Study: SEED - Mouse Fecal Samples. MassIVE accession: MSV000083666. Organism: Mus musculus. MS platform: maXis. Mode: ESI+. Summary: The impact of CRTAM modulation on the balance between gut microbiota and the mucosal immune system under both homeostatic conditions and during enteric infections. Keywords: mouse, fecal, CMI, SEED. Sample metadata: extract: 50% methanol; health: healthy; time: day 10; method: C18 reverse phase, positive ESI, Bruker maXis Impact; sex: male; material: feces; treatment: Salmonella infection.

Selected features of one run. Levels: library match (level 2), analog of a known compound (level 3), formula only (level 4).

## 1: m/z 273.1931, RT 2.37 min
strong (>30%): 100.0764 [C5H10NO+] 160.1082 [C6H14N3O2+] 168.1400 [C10H18NO+] 214.1445 [C11H20NO3+ (loss of CH5N3)]
medium (5-30%): 69.0709 [C5H9+] 82.0658 [C5H8N+] 86.0969 [C5H12N+] 101.0611 [C5H9O2+] 115.0733 132.1027 [C6H14NO2+] 142.0981 [C6H12N3O+] 167.1568 169.1422 213.1614 [C11H21N2O2+ (loss of CH4N2O)] 215.1453 273.1930 [precursor]
weak (<5%): 161.1116
C12H25N4O3+; most likely C12H24N4O3 as [M+H]+. No structure assigned. Confidence 0.98.
Structure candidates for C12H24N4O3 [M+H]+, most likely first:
- CCC(C)C(NC(=O)CCCCNC(=N)N)C(=O)O (in silico) 18%
- CC(C)CC(NC(=O)CCCCNC(=N)N)C(=O)O (in silico) 4%
- other 78%

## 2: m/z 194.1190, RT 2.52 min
strong (>30%): 128.0501 [C9H6N+ (loss of C2H10O2)] 132.0450 [C8H6NO+ (loss of C3H10O)] 146.0609 [C9H8NO+ (loss of C2H8O)]
medium (5-30%): 107.0501 [C7H7O+ (loss of C4H9NO)] 118.0655 [C8H8N+ (loss of C3H8O2)] 129.0520 135.0446 [C8H7O2+ (loss of C3H9N)] 147.0649
weak (<5%): 91.0559 [C7H7+] 133.0482
Ion formula C11H16NO2+; adduct and structure open. Confidence 0.99.

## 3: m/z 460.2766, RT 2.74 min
strong (>30%): 86.0978 [C5H12N+] 130.0513 [C5H8NO3+] 147.0773 [C5H11N2O3+] 173.1296 [C8H17N2O2+] 201.1244 [C9H17N2O3+] 260.1615 [C11H22N3O4+]
medium (5-30%): 101.0735 128.0688 128.1101 129.1029 [C6H13N2O+] 130.0866 [C6H12NO2+] 148.0818 150.0580 155.0837 174.1340 195.0639 215.1405 [C10H19N2O3+] 226.1084 [C11H16NO4+] 243.1308 [C6H19N4O6+] 356.1473
weak (<5%): 110.0713 [C5H8N3+] 115.0861 131.0512 173.0886 245.0724 [C16H9N2O+] 314.2134 326.1720 [C15H24N3O5+] 458.1409
C20H38N5O7+; most likely C20H37N5O7 as [M+H]+. No structure assigned. Confidence 0.95.

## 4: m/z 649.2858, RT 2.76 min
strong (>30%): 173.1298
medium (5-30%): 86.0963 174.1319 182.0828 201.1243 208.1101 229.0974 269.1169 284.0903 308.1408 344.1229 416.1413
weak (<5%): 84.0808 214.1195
Not annotated.

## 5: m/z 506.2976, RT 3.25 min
strong (>30%): 86.0982 120.0814 [C8H10N+] 166.0861 [C7H10N4O+•] 185.1658 [C10H21N2O+] 231.1145 [C13H15N2O2+] 276.1364 [C14H18N3O3+] 277.1199 [C14H17N2O4+] 423.3222
medium (5-30%): 72.0827 84.0462 101.0717 [C4H9N2O+] 117.1036 [C5H13N2O+] 121.0831 129.1041 [C6H13N2O+] 136.0792 141.1046 143.0827 [C6H11N2O2+] 156.0785 [C6H10N3O2+] 167.0892 182.0799 186.1678 211.1068 213.1621 [C11H21N2O2+] 228.1349 [C10H18N3O3+] 229.1549 259.1015 263.1445 [C19H19O+] 294.1457 [C14H20N3O4+]
C25H40N5O6+; most likely C25H39N5O6 as [M+H]+. No structure assigned. Confidence 0.93.
Structure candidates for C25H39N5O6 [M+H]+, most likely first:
- CCC(C)C(N)C(=O)NC(C(=O)NC(CCC(N)=O)C(=O)NC(Cc1ccccc1)C(=O)O)C(C)C (in silico) 20%
- other 80%

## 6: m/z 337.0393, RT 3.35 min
strong (>30%): 107.0500 [C7H7O+] 123.0451 [C7H7O2+] 135.0447 [C8H7O2+] 163.0396 [C9H7O3+] 257.0815 [C15H13O4+ (loss of SO3)]
medium (5-30%): 95.0500 [C6H7O+] 120.0836 121.0650 [C8H9O+] 124.0483 136.0472 137.0241 [C7H5O3+] 164.0428 199.0783 229.0861 [C14H13O3+] 237.0993 242.9954 258.0874
weak (<5%): 116.0747 129.0720 148.0758 228.1017 239.0753 335.2325 337.0363 [precursor]
C15H13O7S+; most likely C15H12O7S as [M+H]+. No structure assigned. Confidence 0.94.
Structure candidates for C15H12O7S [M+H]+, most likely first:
- O=C1c2ccc(O)cc2OCC1c1ccc(OS(=O)(=O)O)cc1 (in silico) 9%
- O=C1c2ccc(OS(=O)(=O)O)cc2OCC1c1ccc(O)cc1 (in silico) 6%
- other 85%

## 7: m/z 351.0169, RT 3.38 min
strong (>30%): 271.0611 [C15H11O5+ (loss of SO3)]
medium (5-30%): 137.0243 [C7H5O3+] 215.0704 [C13H11O3+] 225.0572 [C14H9O3+] 253.0504 [C15H9O4+ (loss of H2O4S)] 270.0529 [C15H10O5+•] 272.0656
weak (<5%): 120.0825 153.0167 161.0237 197.0594 213.0558 214.0662 243.0658 255.0716
C15H11O8S+; most likely C15H10O8S as [M+H]+. No structure assigned. Confidence 0.96.

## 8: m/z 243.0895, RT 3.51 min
strong (>30%): 172.0879 [C10H10N3+ (loss of C2HNO2)] 198.0676 [C11H8N3O+ (loss of CH3NO)] 216.0777 [C11H10N3O2+ (loss of HCN)] 243.0905 [precursor]
medium (5-30%): 103.0542 [C8H7+] 130.0658 [C9H8N+] 131.0499 136.9356 145.0762 [C9H9N2+ (loss of C3H2N2O2)] 170.0725 [C10H8N3+ (loss of C2H3NO2)] 173.0896 182.0708 189.0551 199.0700 200.0805
weak (<5%): 105.0684 116.0540 118.0437 134.0590 154.9435 156.0806 157.0684 159.0408 171.0425 190.0981 197.0615 217.0841
lumichrome, C12H10N4O2, [M+H]+, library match (level 2). SMILES Cc1cc2nc3[nH]c(=O)[nH]c(=O)c3nc2cc1C

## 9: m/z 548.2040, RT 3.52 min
strong (>30%): 116.0712 [C5H10NO2+] 136.0765 [C8H10NO+] 146.0824 [C6H12NO3+] 259.1656 263.1412 [C14H19N2O3+] 269.1287 [C16H17N2O2+] 287.1582 357.1464 [C19H21N2O5+]
medium (5-30%): 86.0964 [C5H12N+] 100.0766 [C5H10NO+] 119.0504 [C8H7O+] 120.0816 [C8H10N+] 166.0880 [C9H12NO2+] 180.1035 [C10H14NO2+] 239.1766 240.1770 260.1734 264.1414 [C18H18NO+] 270.1310 271.0605 298.1079 [C17H16NO4+] 311.1431 315.1371 [C17H19N2O4+] 339.1333 [C16H21NO7+•] 385.1452 [C25H21O4+] 386.1427 [C24H20NO4+] 433.1787 [C25H25N2O5+] 461.1697
C29H30N3O8+; most likely C29H29N3O8 as [M+H]+. No structure assigned. Confidence 0.94.
Structure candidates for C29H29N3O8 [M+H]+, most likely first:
- CC(=O)NC1Cc2cccc(c2)Oc2cc(ccc2O)CC(C(=O)O)NC(=O)C(Cc2ccc(O)cc2)NC1=O 36%
- CC(=O)NC1Cc2ccc(cc2)Oc2cc(ccc2O)CC(C(=O)O)N=C(O)C(Cc2ccc(O)cc2)N=C1O 20%
- other 44%

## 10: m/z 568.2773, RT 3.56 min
strong (>30%): 86.0979 [C5H12N+] 187.0879 [C11H11N2O+] 246.1249 [C13H16N3O2+] 274.1195 [C14H16N3O3+] 566.4294
medium (5-30%): 115.0525 129.1035 [C6H13N2O+] 132.0819 [C9H10N+] 136.0769 [C8H10NO+] 159.0952 180.1017 182.0845 [C12H10N2+•] 188.0925 201.1024 209.1675 [C12H21N2O+] 213.1232 228.1610 [C12H22NO3+] 247.1286 272.1728 [C11H22N5O3+] 275.1213 295.1660 [C15H23N2O4+] 296.1712 322.2542 [C23H32N+] 387.2035 [C20H27N4O4+] 431.1256 435.3323 548.4161 549.4223
C29H38N5O7+; most likely C29H37N5O7 as [M+H]+. No structure assigned. Class: Polypeptides. Confidence 0.92.
Structure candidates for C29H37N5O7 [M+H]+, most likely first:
- CC(C)CC(NC(=O)C(Cc1c[nH]c2ccccc12)NC(=O)C(N)CO)C(=O)NC(Cc1ccc(O)cc1)C(=O)O (in silico) 13%
- CCC(C)C(NC(=O)C(Cc1c[nH]c2ccccc12)NC(=O)C(N)CO)C(=O)NC(Cc1ccc(O)cc1)C(=O)O (in silico) 6%
- other 81%

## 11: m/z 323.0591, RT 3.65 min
strong (>30%): 123.0449 [C7H7O2+] 133.0658 [C9H9O+]
medium (5-30%): 103.0536 105.0703 [C8H9+] 107.0505 [C7H7O+] 115.0558 [C9H7+] 131.0501 [C9H7O+] 134.0682 149.0615 [C9H9O2+] 243.1030 [C15H15O3+ (loss of SO3)]
weak (<5%): 106.0750 108.0515 116.0602 124.0489 132.0550 133.1000 137.0631 143.0624 168.1039 180.1033 187.0063 [C7H7O4S+] 239.0655 271.0945 297.1128 323.0574 [precursor]
C15H15O6S+; most likely C15H14O6S as [M+H]+. No structure assigned. Confidence 0.95.
Structure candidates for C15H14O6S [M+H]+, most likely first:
- O=S(=O)(O)Oc1ccc(C2COc3cc(O)ccc3C2)cc1 31%
- other 69%

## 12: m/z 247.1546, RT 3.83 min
strong (>30%): 81.0715 [C6H9+] 105.0701 [C8H9+] 123.1179 [C9H15+] 147.1184 [C11H15+] 165.1290 [C11H17O+ (loss of CH6O4)]
medium (5-30%): 69.0729 79.0557 [C6H7+] 91.0542 [C7H7+] 93.0694 [C7H9+] 94.0756 95.0862 [C7H11+] 107.0853 [C8H11+] 109.0643 109.1023 [C8H13+] 119.0859 [C9H11+] 121.1039 123.0816 [C8H11O+] 124.1213 132.0551 133.1027 [C10H13+] 137.1312 148.1219 175.1117 [C12H15O+ (loss of H8O4)] 187.0391 193.1238 [C12H17O2+ (loss of 3 H2O)] 245.1193
weak (<5%): 127.0767 [C7H11O2+] 131.0547
C12H23O5+; most likely C12H22O5 as [M+H]+. No structure assigned. Confidence 0.96.

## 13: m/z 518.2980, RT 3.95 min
strong (>30%): 115.0516 [C4H7N2O2+] 132.0816 [C9H10N+] 187.0874 [C11H11N2O+] 246.1268 274.1202 [C14H16N3O3+]
medium (5-30%): 84.0829 86.0968 [C5H12N+] 116.0704 [C5H10NO2+] 120.0796 130.0651 [C9H8N+] 156.0765 158.0862 159.0921 [C10H11N2+] 160.0972 169.0775 [C11H9N2+] 180.1049 181.1026 [C14H13+] 183.0938 [C12H11N2+] 188.0921 213.1260 [C10H17N2O3+] 237.1237 247.1286 272.1760 [C16H22N3O+] 275.1208 341.1263 406.1772 [C18H24N5O6+] 437.3026 515.2959
C26H40N5O6+; most likely C26H39N5O6 as [M+H]+. No structure assigned. Class: Polypeptides. Confidence 0.95.

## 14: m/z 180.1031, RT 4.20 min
strong (>30%): 120.0815 [C8H10N+ (loss of C2H4O2)] 121.0889 [C8H11N+•]
medium (5-30%): 91.0545 [C7H7+ (loss of C3H7NO2)] 106.0664 [C7H8N+ (loss of C3H6O2)] 107.0733 [C7H9N+•] 138.0930 [C8H12NO+ (loss of C2H2O)] 176.9811 180.1020 [precursor]
weak (<5%): 77.0375
Ion formula C10H14NO2+; adduct and structure open. May be an in-source fragment. Confidence 1.00.

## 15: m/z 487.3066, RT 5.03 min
strong (>30%): 133.1018 [C10H13+] 145.1018 [C11H13+] 147.1179 [C11H15+] 157.1017 [C12H13+] 159.1175 [C12H15+] 161.1341 [C12H17+] 171.1180 [C13H15+] 173.1335 [C13H17+] 185.1333 [C14H17+] 187.1495 [C14H19+] 199.1494 [C15H19+] 201.1649 [C15H21+] 233.1532 245.1518 405.2784 423.2872 469.2922
medium (5-30%): 95.0865 [C7H11+] 107.0865 [C8H11+] 109.1017 [C8H13+] 119.0870 [C9H11+] 175.1500 [C13H19+] 189.1285 201.1279 219.1401 [C14H19O2+] 231.1399 [C15H19O2+] 273.1872 424.2893
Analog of ilexgeninA (CC1CCC2(C(=O)O)CCC3(C)C(=CCC4C5(C)CCC(O)C(C)(C(=O)O)C5CCC43C)C2C1(C)O); mass difference -16.0313, -CH4. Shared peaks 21, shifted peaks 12. Formula C29H42O6, [M+H]+. The formula is firmer than the structure.

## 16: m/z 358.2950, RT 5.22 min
strong (>30%): 294.2803 [C19H36NO+ (loss of CH2O2 + H2O)] 312.2903 [C19H38NO2+ (loss of CH2O2)]
medium (5-30%): 95.0878 107.0872 [C8H11+] 109.1034 119.0894 133.1020 [C10H13+] 135.1173 [C10H15+] 142.1608 [C9H20N+] 147.1166 295.2826 313.2932
weak (<5%): 81.0713 [C6H9+] 83.0865 93.0704 114.0939 121.1038 137.0965 143.0864 145.1017 [C11H13+] 149.1342 159.1183 161.1337 [C12H17+] 168.1390 175.1508 186.1480 277.2455 296.2846
Ion formula C20H40NO4+; adduct and structure open. Confidence 1.00.

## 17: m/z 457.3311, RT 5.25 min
strong (>30%): 107.0859 [C8H11+] 119.0858 [C9H11+] 133.1020 [C10H13+] 135.1183 [C10H15+] 145.1021 [C11H13+] 147.1176 [C11H15+] 149.1340 [C11H17+] 157.1022 [C12H13+] 159.1181 [C12H15+] 161.1332 [C12H17+] 163.1496 [C12H19+] 173.1337 [C13H17+] 175.1494 [C13H19+] 185.1338 [C14H17+] 187.1495 [C14H19+] 189.1642 [C14H21+] 201.1643 [C15H21+] 203.1438 393.3146
medium (5-30%): 109.1027 [C8H13+] 121.1013 [C9H13+] 171.1166 189.1286 191.1434 [C13H19O+] 199.1498 [C15H19+] 205.1599 [C14H21O+] 211.1487 455.3131
Level 3: related to the [M+H-H2O]+ ion of arjunic acid, CC1(C)CCC2(C(=O)O)CCC3(C)C(=CCC4C5(C)CC(O)C(O)C(C)(C)C5CCC43C)C2C1O, with -CH2 (-14.0157 Da). 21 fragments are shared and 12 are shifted. Ion formula C29H45O4+. The link is tentative.

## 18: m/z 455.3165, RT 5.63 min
strong (>30%): 95.0863 [C7H11+] 105.0708 [C8H9+] 107.0866 [C8H11+] 119.0868 [C9H11+] 121.1025 [C9H13+] 131.0871 [C10H11+] 133.1018 [C10H13+] 135.1180 [C10H15+] 145.1020 [C11H13+] 147.1180 [C11H15+] 149.1334 [C11H17+] 157.1024 [C12H13+] 159.1179 [C12H15+] 161.1331 [C12H17+] 163.1489 [C12H19+] 169.1012 [C13H13+] 171.1189 [C13H15+] 173.1335 [C13H17+] 175.1484 [C13H19+] 185.1336 [C14H17+] 187.1492 [C14H19+] 189.1647 [C14H21+] 199.1486 [C15H19+] 201.1650 [C15H21+] 203.1443 [C14H19O+] 205.1611 [C14H21O+] 231.1386 437.3064 [C29H41O3+ (loss of H2O)]
Level 3: related to the [M+H]+ ion of a known compound, C=C(C)C1CCC2(C(=O)O)CCC3(C)C(CCC4C5(C)CCC(=O)C(C)(C)C5C(O)CC43C)C12, with -CH4 (-16.0313 Da). (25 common, 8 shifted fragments) That gives C29H42O4 ([M+H]+). The link is tentative.

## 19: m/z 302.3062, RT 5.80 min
strong (>30%): 302.3069 [precursor]
medium (5-30%): 88.0761 106.0875 284.2967 [C18H38NO+ (loss of H2O)]
weak (<5%): 84.9604 102.0922 175.0417 258.2836
Ion formula C18H40NO2+; adduct and structure open. Confidence 1.00.

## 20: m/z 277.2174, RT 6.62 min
strong (>30%): 79.0557 [C6H7+] 81.0702 [C6H9+] 91.0557 [C7H7+] 93.0710 [C7H9+] 95.0856 [C7H11+] 107.0867 [C8H11+] 119.0866 [C9H11+] 121.1033 135.1177 [C10H15+] 151.1127 [C10H15O+] 277.2157 [precursor]
medium (5-30%): 67.0554 [C5H7+] 77.0397 [C6H5+] 83.0498 [C5H7O+] 83.0862 [C6H11+] 95.0507 [C6H7O+] 105.0711 [C8H9+] 109.1017 [C8H13+] 131.0871 [C10H11+] 133.1019 [C10H13+] 145.1044 147.1199 149.1331 [C11H17+] 159.1202 161.1339 [C12H17+] 163.1117 [C11H15O+] 167.1078 [C10H15O2+] 179.1438 [C12H19O+ (loss of C6H10O)]
Ion formula probably C18H29O2+. Confidence 0.80.

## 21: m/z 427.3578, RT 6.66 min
strong (>30%): 95.0867 [C7H11+] 97.0653 [C6H9O+] 105.0711 [C8H9+] 107.0863 [C8H11+] 109.1025 [C8H13+] 119.0861 [C9H11+] 121.1024 [C9H13+] 131.0871 [C10H11+] 133.1023 [C10H13+] 135.1181 [C10H15+] 145.1019 [C11H13+] 147.1173 [C11H15+] 149.1341 [C11H17+] 159.1182 [C12H15+] 161.1332 [C12H17+] 163.1482 [C12H19+] 173.1338 [C13H17+] 175.1484 [C13H19+] 177.1646 [C13H21+] 187.1488 [C14H19+] 189.1648 [C14H21+] 193.1585 201.1645 [C15H21+] 205.1600 [C14H21O+] 215.1797 [C16H23+]
medium (5-30%): 191.1794 [C14H23+] 219.1759 [C15H23O+] 409.3456
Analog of Soyaspongenol C (CC1(C)C=CC2(C)CCC3(C)C(=CCC4C5(C)CCC(O)C(C)(CO)C5CCC43C)C2C1); mass difference -14.0157, -CH2. (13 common, 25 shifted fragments) Formula C29H46O2, [M+H]+. Most simply one CH2 fewer (demethylated form or lower homolog), position undetermined. The formula is firmer than the structure.

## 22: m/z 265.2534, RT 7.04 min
strong (>30%): 69.0712 [C5H9+] 81.0707 [C6H9+] 93.0712 [C7H9+] 95.0862 [C7H11+] 97.1028 [C7H13+] 107.0871 [C8H11+] 109.1028 [C8H13+] 121.1012 [C9H13+] 135.1172 [C10H15+] 149.1331 [C11H17+] 247.2417
medium (5-30%): 67.0563 79.0552 [C6H7+] 83.0868 [C6H11+] 91.0544 [C7H7+] 96.0905 97.0656 [C6H9O+] 105.0725 111.0813 [C7H11O+] 111.1211 123.1195 151.1475 163.1490 [C12H19+] 177.1643 [C13H21+ (loss of C5H12O)] 191.1805 [C14H23+ (loss of C4H10O)] 241.1139 259.1257 265.2551 [precursor]
Ion formula C18H33O+; adduct and structure open. Confidence 1.00.
